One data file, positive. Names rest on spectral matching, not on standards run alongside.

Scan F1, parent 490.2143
60.0438 51 <C2H6NO+>
70.0646 709 <C4H8N+>
84.0439 180 <C4H6NO+>
86.0960 262 <C5H12N+>
102.0553 176 <C4H8NO2+>
116.0704 29
117.0667 40 <C4H9N2O2+>
120.0661 31
133.0604 51 <C4H9N2O3+>
145.0613 68 <C5H9N2O3+>
181.0975 62 <C9H13N2O2+>
189.1235 139 <C8H17N2O3+>
199.1080 37
201.1246 211
209.0932 32
217.1184 999 <C9H17N2O4+>
218.1225 128
227.1026 29
229.1187 149 <C10H17N2O4+>
274.1046 74 <C10H16N3O6+>
286.1403 31
303.1663 35
-> C19H32N5O10+; most likely C19H31N5O10 as [M+H]+. No structure assigned. tR 2.9 min.

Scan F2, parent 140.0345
50.0136 22
51.0222 98 <C4H3+>
66.0329 38 <C4H4N+>
76.0179 13
78.0336 151 <C5H4N+>
80.0126 12 <C4H2NO+>
85.0758 22
94.0287 110 <C5H4NO+>
95.0115 42
122.0237 591 <C6H4NO2+>
123.0268 43
140.0343 999 <C6H6NO3+ (precursor)>
-> C6H5NO3, seen as [M+H]+. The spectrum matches 6-hydroxynicotinate, O=C(O)c1ccc(O)nc1 (MSI level 2). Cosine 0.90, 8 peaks. tR 2.9 min.

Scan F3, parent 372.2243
69.0673 60
70.0643 999 <C4H8N+>
83.0593 330
84.0441 575 <C4H6NO+>
84.0802 429 <C5H10N+>
85.0475 124
85.0848 95
116.0725 100
129.1022 90 <C6H13N2O+>
130.0861 191 <C6H12NO2+>
147.1151 103
148.1153 84
180.1118 67
181.0977 187 <C9H13N2O2+>
208.1083 222 <C10H14N3O2+>
209.0932 74 <C10H13N2O3+>
226.1192 95 <C10H16N3O3+>
226.1514 90 <C6H20N5O4+>
244.1656 398 <C11H22N3O3+>
284.1598 61 <C13H22N3O4+>
354.2165 253
355.1980 260 <C16H27N4O5+>
-> C16H30N5O5+; most likely C16H29N5O5 as [M+H]+. No structure assigned. tR 2.8 min.
Candidates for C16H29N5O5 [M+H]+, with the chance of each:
  34% Gln-Pro-Lys, NCCCCC(NC(=O)C1CCCN1C(=O)C(N)CCC(N)=O)C(=O)O
  66% not listed

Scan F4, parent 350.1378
56.0487 169 <C3H6N+>
61.0098 253 <C2H5S+>
63.0062 29
82.0648 170 <C5H8N+>
84.0439 81 <C4H6NO+>
86.0959 52 <C5H12N+>
102.0564 30
104.0541 237
106.0482 42
110.0716 69 <C5H8N3+>
127.0868 999 <C6H11N2O+>
128.0890 44
130.0496 88 <C5H8NO3+>
136.0615 32
148.0605 289 <C5H10NO4+>
156.0765 35
175.0900 565 <C7H15N2OS+>
176.0938 47
177.0859 36
203.0864 51
231.0970 42 <C9H15N2O5+>
279.1020 114 <C10H19N2O5S+>
-> C13H24N3O6S+; most likely C13H23N3O6S as [M+H]+. No structure assigned. Class: Polypeptides. tR 2.9 min.
Candidates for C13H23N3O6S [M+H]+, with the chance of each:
  44% Ala-Met-Glu, CSCCC(NC(=O)C(C)N)C(=O)NC(CCC(=O)O)C(=O)O
  56% not listed

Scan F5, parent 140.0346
51.0218 72
52.0170 30
66.0327 44
67.0180 14 <C4H3O+>
77.0254 35
78.0333 119 <C5H4N+>
94.0294 107 <C5H4NO+>
95.0123 15 <C5H3O2+>
122.0241 676 <C6H4NO2+>
123.0276 16
140.0348 999 <C6H6NO3+ (precursor)>
-> Neutral formula C6H5NO3 ([M+H]+); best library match 6-hydroxynicotinate, SMILES O=C(O)c1ccc(O)nc1. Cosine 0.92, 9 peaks. tR 2.9 min.

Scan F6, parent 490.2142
60.0438 111 <C2H6NO+>
70.0644 626 <C4H8N+>
71.0679 42
84.0440 222 <C4H6NO+>
86.0960 289 <C5H12N+>
88.0380 40
102.0554 180 <C4H8NO2+>
117.0659 43 <C4H9N2O2+>
120.0658 95 <C4H10NO3+>
130.0513 44
133.0598 43
145.0612 116 <C5H9N2O3+>
189.1239 113 <C8H17N2O3+>
199.1073 50 <C9H15N2O3+>
201.1236 215 <C9H17N2O3+>
203.1028 68 <C8H15N2O4+>
217.1184 999 <C9H17N2O4+>
218.1209 134
227.1017 37
229.1180 140 <C10H17N2O4+>
274.1034 30
303.1649 28
-> C19H32N5O10+; most likely C19H31N5O10 as [M+H]+. No structure assigned. tR 2.9 min.

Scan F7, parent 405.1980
60.0440 42 <C2H6NO+>
70.0644 531 <C4H8N+>
74.0591 54
86.0958 29
98.0607 41 <C5H8NO+>
116.0708 119 <C5H10NO2+>
143.0816 37
161.0928 144 <C6H13N2O3+>
189.0864 80 <C7H13N2O4+>
199.1075 49 <C9H15N2O3+>
217.1186 999 <C9H17N2O4+>
218.1220 141
-> C16H29N4O8+; most likely C16H28N4O8 as [M+H]+. No structure assigned. Class: Polypeptides. tR 2.8 min.
Candidates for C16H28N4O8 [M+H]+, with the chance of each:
  18% CC(O)C(NC(=O)C1CCCN1C(=O)C(NC(=O)C(N)CO)C(C)O)C(=O)O (in silico)
  82% not listed

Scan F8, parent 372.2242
70.0646 999 <C4H8N+>
83.0599 147 <C4H7N2+>
84.0433 387
84.0815 169 <C5H10N+>
85.0843 58
101.0733 85
110.0719 145 <C5H8N3+>
127.0848 65
129.0660 53 <C5H9N2O2+>
129.1026 51 <C6H13N2O+>
130.0871 125 <C6H12NO2+>
130.1053 54
147.1125 78 <C6H15N2O2+>
155.0818 59 <C7H11N2O2+>
180.1115 176
181.0979 252 <C9H13N2O2+>
208.1090 301 <C10H14N3O2+>
209.0918 168 <C10H13N2O3+>
244.1655 107 <C11H22N3O3+>
354.2151 279 <C16H28N5O4+>
355.1974 295 <C16H27N4O5+>
356.1990 60
-> C16H30N5O5+; most likely C16H29N5O5 as [M+H]+. No structure assigned. tR 2.8 min.
Candidates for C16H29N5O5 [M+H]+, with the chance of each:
  34% Gln-Pro-Lys, NCCCCC(NC(=O)C1CCCN1C(=O)C(N)CCC(N)=O)C(=O)O
  66% not listed

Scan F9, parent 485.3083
70.0647 321 <C4H8N+>
71.0661 63
84.0444 115 <C4H6NO+>
84.0797 132
86.0964 794 <C5H12N+>
87.0988 87
95.0166 58
123.0739 50
130.0867 109 <C6H12NO2+>
131.1184 162 <C6H15N2O+>
136.0765 57 <C8H10NO+>
180.1103 58
225.1219 49
226.1592 52 <C16H20N+>
241.0824 48
242.1502 144 <C11H20N3O3+>
244.1660 999 <C11H22N3O3+>
245.1678 97
336.2089 47 <C21H26N3O+>
355.1964 93 <C16H27N4O5+>
372.2226 48 <C16H30N5O5+>
485.3060 88 <C22H41N6O6+ (precursor)>
-> C22H41N6O6+; most likely C22H40N6O6 as [M+H]+. No structure assigned. tR 3.0 min.
Candidates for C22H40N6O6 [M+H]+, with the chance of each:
  17% CCC(C)C(N)C(=O)NC(CCC(N)=O)C(=O)N1CCCC1C(=O)NC(CCCCN)C(=O)O (in silico)
  3% CC(C)CC(N)C(=O)NC(CCC(N)=O)C(=O)N1CCCC1C(=O)NC(CCCCN)C(=O)O (in silico)
  80% not listed

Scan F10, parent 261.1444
57.0569 35
68.0484 25
69.0702 37 <C5H9+>
70.0645 62 <C4H8N+>
80.0487 38
82.0527 24
84.0439 112 <C4H6NO+>
84.0800 32 <C5H10N+>
86.0958 999 <C5H12N+>
87.1003 27
110.0719 28
111.0759 21
129.1018 23 <C6H13N2O+>
130.0507 115 <C5H8NO3+>
133.0766 34
147.0768 60 <C5H11N2O3+>
148.0610 80 <C5H10NO4+>
171.1060 23
182.0906 22
189.1228 99
211.1164 23
246.0864 24
-> C11H20N2O5, [M+H]+: Leu-Glu or an isomer (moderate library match). O=C(NC(CCC(=O)O)C(=O)O)C(N)CC(C)C. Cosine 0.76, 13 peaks. tR 2.9 min.

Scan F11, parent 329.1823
55.0541 81 <C4H7+>
60.0434 33
70.0642 999 <C4H8N+>
72.0802 350 <C4H10N+>
74.0069 34
84.0432 94
86.0964 259 <C5H12N+>
87.0550 32
98.0614 55
110.0715 72 <C5H8N3+>
128.0907 46
129.1031 42 <C6H13N2O+>
130.0500 70 <C5H8NO3+>
133.0634 57
147.0774 96 <C5H11N2O3+>
169.1346 80 <C9H17N2O+>
189.1233 72 <C8H17N2O3+>
197.1310 33
201.1260 44
213.0881 105 <C9H13N2O4+>
230.1140 521 <C9H16N3O4+>
231.1176 120
-> C14H25N4O5+; most likely C14H24N4O5 as [M+H]+. No structure assigned. tR 2.9 min.
Candidates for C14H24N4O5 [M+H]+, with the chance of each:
  59% Val-Pro-Asn, CC(C)C(N)C(=O)N1CCCC1C(=O)NC(CC(N)=O)C(=O)O
  41% not listed

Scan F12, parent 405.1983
56.0488 31
60.0435 56
70.0644 862 <C4H8N+>
74.0594 58 <C3H8NO+>
84.0465 21
86.0963 68 <C5H12N+>
88.0751 22
98.0616 31
116.0709 238 <C5H10NO2+>
117.0739 24
143.0818 45 <C6H11N2O2+>
161.0928 132 <C6H13N2O3+>
189.0874 66 <C7H13N2O4+>
199.1090 48
203.1376 32
217.1185 999 <C9H17N2O4+>
218.1218 82
219.1231 21
-> C16H29N4O8+; most likely C16H28N4O8 as [M+H]+. No structure assigned. tR 2.8 min.
Candidates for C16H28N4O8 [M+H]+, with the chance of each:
  18% CC(O)C(NC(=O)C1CCCN1C(=O)C(NC(=O)C(N)CO)C(C)O)C(=O)O (in silico)
  82% not listed

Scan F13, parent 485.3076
69.0692 33
70.0644 353 <C4H8N+>
83.0604 36
84.0439 121 <C4H6NO+>
84.0804 89 <C5H10N+>
86.0960 728 <C5H12N+>
101.0721 36
101.1070 20
129.1023 60 <C6H13N2O+>
130.0867 34
131.1185 115 <C6H15N2O+>
147.1133 88 <C6H15N2O2+>
152.1073 23
166.0860 43 <C9H12NO2+>
214.1563 35
225.1245 39
226.1545 81 <C11H20N3O2+>
242.1505 134 <C11H20N3O3+>
244.1657 999 <C11H22N3O3+>
245.1689 99
355.1985 44 <C16H27N4O5+>
485.3078 140 <C22H41N6O6+ (precursor)>
-> C22H41N6O6+; most likely C22H40N6O6 as [M+H]+. No structure assigned. Class: Polypeptides. tR 2.8 min.
Candidates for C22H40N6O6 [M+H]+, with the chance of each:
  17% CCC(C)C(N)C(=O)NC(CCC(N)=O)C(=O)N1CCCC1C(=O)NC(CCCCN)C(=O)O (in silico)
  3% CC(C)CC(N)C(=O)NC(CCC(N)=O)C(=O)N1CCCC1C(=O)NC(CCCCN)C(=O)O (in silico)
  80% not listed

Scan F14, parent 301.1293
70.0644 124 <C4H8N+>
81.0442 102 <C4H5N2+>
82.0519 207
83.0600 237 <C4H7N2+>
84.0436 42 <C4H6NO+>
84.0813 56 <C5H10N+>
86.0965 66 <C5H12N+>
91.0544 104 <C7H7+>
93.0441 96 <C5H5N2+>
107.0495 61 <C7H7O+>
110.0715 999 <C5H8N3+>
111.0746 64
129.1031 36
133.0618 59 <C4H9N2O3+>
136.0768 86 <C8H10NO+>
143.1179 40
166.0613 106 <C7H8N3O2+>
228.1135 157 <C13H14N3O+>
229.1172 37
273.1350 59 <C14H17N4O2+>
284.1028 34
301.1297 310 <C15H17N4O3+ (precursor)>
-> C15H17N4O3+; most likely C15H16N4O3 as [M+H]+. No structure assigned. tR 2.8 min.
Candidates, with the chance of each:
  19% O=C1NC(Cc2cnc[nH]2)C(=O)NC1Cc1ccc(O)cc1 as [M+H]+ (in silico)
  5% YH dipeptide, NC(Cc1ccc(O)cc1)C(=O)NC(Cc1cnc[nH]1)C(=O)O as [M+H-H2O]+
  76% not listed

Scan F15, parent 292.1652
56.0492 92 <C3H6N+>
79.0539 75 <C6H7+>
84.0442 101 <C4H6NO+>
84.0802 999 <C5H10N+>
85.0392 589 <C3H5N2O+>
91.0539 205 <C7H7+>
103.0541 99 <C8H7+>
107.0492 688 <C7H7O+>
112.0756 92 <C6H10NO+>
114.0424 72
119.0491 153 <C8H7O+>
120.0810 358 <C8H10N+>
129.1024 163 <C6H13N2O+>
136.0757 367 <C8H10NO+>
163.0863 90 <C9H11N2O+>
165.1014 88 <C9H13N2O+>
169.0987 114
202.1226 78 <C13H16NO+>
247.1433 236 <C14H19N2O2+>
275.1387 779 <C15H19N2O3+>
276.1418 90
292.1655 136 <C15H22N3O3+ (precursor)>
-> The ion is C15H22N3O3+. Class: Carboxylic acids and derivatives. tR 2.8 min.

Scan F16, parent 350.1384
56.0488 75 <C3H6N+>
61.0101 341 <C2H5S+>
68.0487 21
70.0655 31
74.0587 21
82.0644 117 <C5H8N+>
84.0439 70 <C4H6NO+>
84.0810 35
86.0961 36
102.0565 27
104.0531 393 <C4H10NS+>
110.0714 34
127.0869 999 <C6H11N2O+>
128.0898 66
130.0499 48 <C5H8NO3+>
148.0606 239 <C5H10NO4+>
149.0636 31
175.0903 713 <C7H15N2OS+>
176.0934 84
203.0844 50 <C8H15N2O2S+>
262.0702 23
279.1018 85 <C10H19N2O5S+>
-> C13H24N3O6S+; most likely C13H23N3O6S as [M+H]+. No structure assigned. tR 2.9 min.
Candidates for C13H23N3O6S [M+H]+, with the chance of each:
  44% Ala-Met-Glu, CSCCC(NC(=O)C(C)N)C(=O)NC(CCC(=O)O)C(=O)O
  56% not listed

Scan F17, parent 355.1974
54.0321 98
70.0646 999 <C4H8N+>
83.0613 309
84.0442 405 <C4H6NO+>
84.0809 812 <C5H10N+>
110.0729 160
112.0851 98
120.0688 104
129.1025 205 <C6H13N2O+>
130.0900 109
131.1188 92
136.0612 130
147.1135 309 <C6H15N2O2+>
148.1146 104
159.0728 85
180.1103 217
181.0978 618 <C9H13N2O2+>
182.0968 117
191.0822 126
208.1087 256
209.0948 162 <C13H11N3+•>
355.1962 558 <C16H27N4O5+ (precursor)>
-> Level 3: C16H26N4O5 | [M+H]+ | PyroGlu-Pro-Lys or isomer | NCCCCC(NC(=O)C1CCCN1C(=O)C1CCC(=O)N1)C(=O)O. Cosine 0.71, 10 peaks. tR 2.8 min.

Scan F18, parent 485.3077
69.0691 49 <C5H9+>
70.0644 343 <C4H8N+>
83.0600 25
84.0436 117 <C4H6NO+>
84.0804 89 <C5H10N+>
86.0959 638 <C5H12N+>
87.0989 20
101.0718 29
101.1077 22
129.1027 51 <C6H13N2O+>
130.0863 41 <C6H12NO2+>
131.1181 112 <C6H15N2O+>
147.1130 77 <C6H15N2O2+>
214.1548 33
225.1235 61 <C11H17N2O3+>
226.1553 77 <C11H20N3O2+>
242.1501 148 <C11H20N3O3+>
244.1656 999 <C11H22N3O3+>
245.1688 103
355.1992 24
485.3080 99 <C22H41N6O6+ (precursor)>
-> The ion is C22H41N6O6+. tR 2.8 min.

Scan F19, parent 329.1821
60.0438 54 <C2H6NO+>
70.0645 999 <C4H8N+>
71.0677 82
72.0796 181
84.0438 76 <C4H6NO+>
86.0956 264 <C5H12N+>
87.0985 34
98.0596 37
110.0713 49 <C5H8N3+>
115.0884 60
130.0497 49 <C5H8NO3+>
133.0620 120
136.0619 56
147.0761 70 <C5H11N2O3+>
157.1340 71 <C8H17N2O+>
169.1337 95 <C9H17N2O+>
173.0569 41
189.1240 98 <C8H17N2O3+>
197.1300 82
213.0872 136 <C9H13N2O4+>
230.1146 896 <C9H16N3O4+>
231.1189 122
-> C14H25N4O5+; most likely C14H24N4O5 as [M+H]+. No structure assigned. tR 2.9 min.
Candidates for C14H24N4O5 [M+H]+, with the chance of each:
  59% Val-Pro-Asn, CC(C)C(N)C(=O)N1CCCC1C(=O)NC(CC(N)=O)C(=O)O
  41% not listed

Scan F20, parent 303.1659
69.0691 104 <C5H9+>
70.0284 57 <C3H4NO+>
72.0801 49 <C4H10N+>
74.0595 38
84.0437 45 <C4H6NO+>
86.0958 719 <C5H12N+>
87.0550 31
87.1001 43
88.0387 114 <C3H6NO2+>
102.0557 33
120.0664 35
133.0611 151 <C4H9N2O3+>
141.0665 26
141.1021 58 <C7H13N2O+>
143.1181 300 <C7H15N2O+>
156.1017 129 <C8H14NO2+>
159.0775 48 <C6H11N2O3+>
171.1132 30
183.1139 57 <C9H15N2O2+>
201.1237 999 <C9H17N2O3+>
202.1263 87
229.1181 43 <C10H17N2O4+>
-> C12H23N4O5+; most likely C12H22N4O5 as [M+H]+. No structure assigned. tR 2.9 min.

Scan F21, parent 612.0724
69.0442 21
112.0510 999 <C4H6N3O+>
113.0338 28
113.0532 43
136.0617 106 <C5H6N5+>
152.0557 37
162.0663 218 <C8H8N3O+>
163.0696 31
176.9950 42 <C5H6O5P+>
178.0609 42 <C8H8N3O2+>
190.0615 28
227.0653 50
268.1047 100
288.0376 186
306.0496 204
307.0513 44
368.0039 36
386.0165 112
612.0728 101 <C18H24N5O15P2+ (precursor)>
-> C18H24N5O15P2+; most likely C18H23N5O15P2 as [M+H]+. No structure assigned. tR 2.8 min.
Candidates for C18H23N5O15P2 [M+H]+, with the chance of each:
  11% Nc1ccn(C2OC3COP(=O)(O)OC4C(COP(=O)(O)OC3C2O)OC(n2ccc(=O)[nH]c2=O)C4O)c(=O)n1
  6% Nc1ccn(C2OC(COP(=O)(O)OC3C(CO)OC(n4ccc(=O)[nH]c4=O)C3O)C3OP(=O)(O)OC32)c(=O)n1 (in silico)
  83% not listed

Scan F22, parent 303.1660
69.0694 76 <C5H9+>
70.0280 31
70.0646 29
72.0804 39
75.0546 40 <C2H7N2O+>
84.0437 43 <C4H6NO+>
84.0797 23
86.0958 542 <C5H12N+>
87.0998 25
88.0389 79 <C3H6NO2+>
133.0604 128 <C4H9N2O3+>
141.1026 76 <C7H13N2O+>
143.1182 254 <C7H15N2O+>
144.1206 23
156.1025 122 <C8H14NO2+>
159.0780 27
171.1125 40 <C8H15N2O2+>
183.1127 31
184.0963 22
201.1236 999 <C9H17N2O3+>
202.1261 113
229.1174 53 <C10H17N2O4+>
-> C12H23N4O5+; most likely C12H22N4O5 as [M+H]+. No structure assigned. tR 2.9 min.

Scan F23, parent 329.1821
55.0531 65
70.0646 999 <C4H8N+>
71.0675 92
72.0796 193
74.0591 31
83.0611 34
84.0439 50 <C4H6NO+>
84.0821 49
86.0961 228 <C5H12N+>
98.9846 46
110.0716 32
116.0700 81 <C5H10NO2+>
129.1033 38
130.0500 71 <C5H8NO3+>
133.0610 150 <C4H9N2O3+>
141.1043 32
157.1329 52 <C8H17N2O+>
169.1341 61 <C9H17N2O+>
189.1237 111 <C8H17N2O3+>
213.0877 133 <C9H13N2O4+>
230.1136 480 <C9H16N3O4+>
231.1163 42
-> C14H25N4O5+; most likely C14H24N4O5 as [M+H]+. No structure assigned. tR 2.9 min.
Candidates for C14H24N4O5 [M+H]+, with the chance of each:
  59% Val-Pro-Asn, CC(C)C(N)C(=O)N1CCCC1C(=O)NC(CC(N)=O)C(=O)O
  41% not listed

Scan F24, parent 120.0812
51.0224 190 <C4H3+>
52.0306 40
53.0131 40
63.0211 41
65.0128 49
65.0391 151 <C5H5+>
67.0275 82
72.9906 28
75.0251 31
77.0386 206 <C6H5+>
79.0536 26
85.0104 29
91.0546 74 <C7H7+>
92.0247 48
92.0610 27
93.0705 169 <C7H9+>
102.0468 42
103.0545 965 <C8H7+>
104.0582 26
105.0457 40
118.0637 27
120.0813 999 <C8H10N+ (precursor)>
-> The ion is C8H10N+. tR 2.8 min.

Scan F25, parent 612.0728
84.0432 26
97.0289 33
98.9839 32
112.0509 999 <C4H6N3O+>
113.0336 21
119.0596 22
136.0626 78
162.0666 305 <C8H8N3O+>
163.0709 21
176.9954 54
178.0616 62 <C8H8N3O2+>
190.0617 70
227.0662 43 <C9H11N2O5+>
268.1051 50
288.0386 132
306.0492 246
307.0514 34
386.0148 154
594.0616 23
612.0710 108 <C18H24N5O15P2+ (precursor)>
-> C18H24N5O15P2+; most likely C18H23N5O15P2 as [M+H]+. No structure assigned. Class: Pyrimidine nucleotides. tR 2.8 min.
Candidates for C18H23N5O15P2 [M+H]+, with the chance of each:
  11% Nc1ccn(C2OC3COP(=O)(O)OC4C(COP(=O)(O)OC3C2O)OC(n2ccc(=O)[nH]c2=O)C4O)c(=O)n1
  6% Nc1ccn(C2OC(COP(=O)(O)OC3C(CO)OC(n4ccc(=O)[nH]c4=O)C3O)C3OP(=O)(O)OC32)c(=O)n1 (in silico)
  83% not listed

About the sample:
Source: Pseudomonas aeruginosa
Acquired on: timsTOF Pro
Preparation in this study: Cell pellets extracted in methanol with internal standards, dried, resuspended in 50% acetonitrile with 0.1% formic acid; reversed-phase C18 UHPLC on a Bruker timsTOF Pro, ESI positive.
Time: grown to OD600 about 2
Material: bacterial cell pellet
Method: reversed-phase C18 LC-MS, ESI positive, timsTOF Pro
Medium: LB medium
Strain: isolate CH2860
Extract: methanol
Study: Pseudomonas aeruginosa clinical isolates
Tags: Pseudomonas aeruginosa
